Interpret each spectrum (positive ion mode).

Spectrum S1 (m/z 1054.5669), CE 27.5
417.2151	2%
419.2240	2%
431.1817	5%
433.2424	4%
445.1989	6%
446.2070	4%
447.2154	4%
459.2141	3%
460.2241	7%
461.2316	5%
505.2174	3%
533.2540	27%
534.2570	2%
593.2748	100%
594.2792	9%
No annotation.

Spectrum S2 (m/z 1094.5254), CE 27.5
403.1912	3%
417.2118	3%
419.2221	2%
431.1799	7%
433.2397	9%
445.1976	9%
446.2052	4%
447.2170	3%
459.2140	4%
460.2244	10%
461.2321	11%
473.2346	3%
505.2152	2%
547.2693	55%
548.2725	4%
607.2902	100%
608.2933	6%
Unknown.

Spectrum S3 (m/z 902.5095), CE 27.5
67.0549	32% (C5H7+)
69.0706	10% (C5H9+)
79.0548	29% (C6H7+)
81.0704	34% (C6H9+)
83.0860	8% (C6H11+)
85.0289	5% (C4H5O2+)
91.0546	14% (C7H7+)
93.0703	38% (C7H9+)
95.0496	5% (C6H7O+)
95.0859	41% (C7H11+)
105.0701	10% (C8H9+)
107.0492	5% (C7H7O+)
107.0857	26% (C8H11+)
109.1014	10% (C8H13+)
117.0699	7% (C9H9+)
119.0856	11% (C9H11+)
121.1012	16% (C9H13+)
131.0855	5% (C10H11+)
133.1011	6% (C10H13+)
135.1167	35% (C10H15+)
145.1010	21% (C11H13+)
163.1116	38% (C11H15O+)
181.1221	7% (C11H17O2+)
227.1274	39% (C12H19O4+)
261.2210	9% (C18H29O+)
283.1536	58% (C15H23O5+)
335.2575	93% (C21H35O3+)
543.3673	100% (C33H51O6+)
Ion C45H76NO17+, likely [M+NH4]+ of C45H72O17; structure open.

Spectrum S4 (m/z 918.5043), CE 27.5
67.0549	50% (C5H7+)
69.0706	10% (C5H9+)
79.0548	30% (C6H7+)
81.0704	52% (C6H9+)
83.0860	15% (C6H11+)
85.0289	13% (C4H5O2+)
91.0546	32% (C7H7+)
93.0703	46% (C7H9+)
95.0495	10% (C6H7O+)
95.0859	36% (C7H11+)
97.0288	9% (C5H5O2+)
99.0080	15% (C4H3O3+)
105.0702	24% (C8H9+)
107.0857	25% (C8H11+)
109.0287	9% (C6H5O2+)
109.1014	19% (C8H13+)
119.0856	17% (C9H11+)
121.1013	17% (C9H13+)
133.1011	39% (C10H13+)
135.1167	13% (C10H15+)
151.1118	12% (C10H15O+)
161.0959	18% (C11H13O+)
225.1116	13% (C12H17O4+)
261.2211	22% (C18H29O+)
299.1486	98% (C15H23O6+)
335.2576	100% (C21H35O3+)
541.3519	19% (C33H49O6+)
559.3623	74% (C33H51O7+)
Ion C45H76NO18+, likely [M+NH4]+ of C45H72O18; structure open.

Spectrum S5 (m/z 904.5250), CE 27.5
67.0549	34% (C5H7+)
79.0548	28% (C6H7+)
81.0340	44% (C5H5O+)
81.0704	40% (C6H9+)
83.0496	11% (C5H7O+)
83.0860	18% (C6H11+)
85.0289	26% (C4H5O2+)
91.0546	27% (C7H7+)
93.0702	31% (C7H9+)
95.0495	20% (C6H7O+)
95.0859	26% (C7H11+)
105.0701	21% (C8H9+)
107.0857	16% (C8H11+)
109.1014	11% (C8H13+)
119.0856	19% (C9H11+)
121.1012	16% (C9H13+)
131.0854	14% (C10H11+)
133.1010	11% (C10H13+)
147.1165	14% (C11H15+)
157.1010	11% (C12H13+)
175.1115	11% (C12H15O+)
193.1221	33% (C12H17O2+)
211.1325	56% (C12H19O3+)
267.1584	14% (C15H23O4+)
285.1690	69% (C15H25O5+)
335.2574	59% (C21H35O3+)
527.3724	13% (C33H51O5+)
545.3829	100% (C33H53O6+)
Ion C45H78NO17+, likely [M+NH4]+ of C45H74O17; structure open.

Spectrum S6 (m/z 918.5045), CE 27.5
67.0549	39% (C5H7+)
69.0706	9% (C5H9+)
79.0548	25% (C6H7+)
81.0704	39% (C6H9+)
83.0860	11% (C6H11+)
85.0289	10% (C4H5O2+)
91.0546	26% (C7H7+)
93.0703	34% (C7H9+)
95.0497	9% (C6H7O+)
95.0859	28% (C7H11+)
97.0288	9% (C5H5O2+)
99.0080	12% (C4H3O3+)
105.0701	18% (C8H9+)
107.0857	18% (C8H11+)
109.1015	14% (C8H13+)
119.0857	15% (C9H11+)
121.1012	16% (C9H13+)
133.1011	33% (C10H13+)
135.1167	9% (C10H15+)
151.1118	10% (C10H15O+)
161.0960	15% (C11H13O+)
179.1066	11% (C11H15O2+)
225.1118	10% (C12H17O4+)
261.2213	20% (C18H29O+)
299.1485	93% (C15H23O6+)
335.2576	100% (C21H35O3+)
541.3509	23% (C33H49O6+)
559.3625	68% (C33H51O7+)
Ion C45H76NO18+, likely [M+NH4]+ of C45H72O18; structure open.

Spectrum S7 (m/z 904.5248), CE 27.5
67.0549	41% (C5H7+)
69.0705	10% (C5H9+)
79.0547	33% (C6H7+)
81.0340	38% (C5H5O+)
81.0704	43% (C6H9+)
83.0496	9% (C5H7O+)
83.0860	16% (C6H11+)
85.0289	23% (C4H5O2+)
91.0546	28% (C7H7+)
93.0702	35% (C7H9+)
95.0495	18% (C6H7O+)
95.0858	29% (C7H11+)
105.0701	20% (C8H9+)
107.0857	18% (C8H11+)
109.1013	11% (C8H13+)
119.0855	18% (C9H11+)
121.1012	17% (C9H13+)
131.0854	14% (C10H11+)
133.1010	12% (C10H13+)
147.1165	12% (C11H15+)
157.1009	10% (C12H13+)
193.1220	26% (C12H17O2+)
211.1324	34% (C12H19O3+)
267.1586	11% (C15H23O4+)
285.1690	43% (C15H25O5+)
335.2573	64% (C21H35O3+)
527.3720	15% (C33H51O5+)
545.3827	100% (C33H53O6+)
Ion C45H78NO17+, likely [M+NH4]+ of C45H74O17; structure open.

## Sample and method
Organism listed for the study: Houttuynia cordata
Acquired on: Q Exactive
Study: Reference metabolome of Houttuynia cordata, several tissues, redundant spectra removed
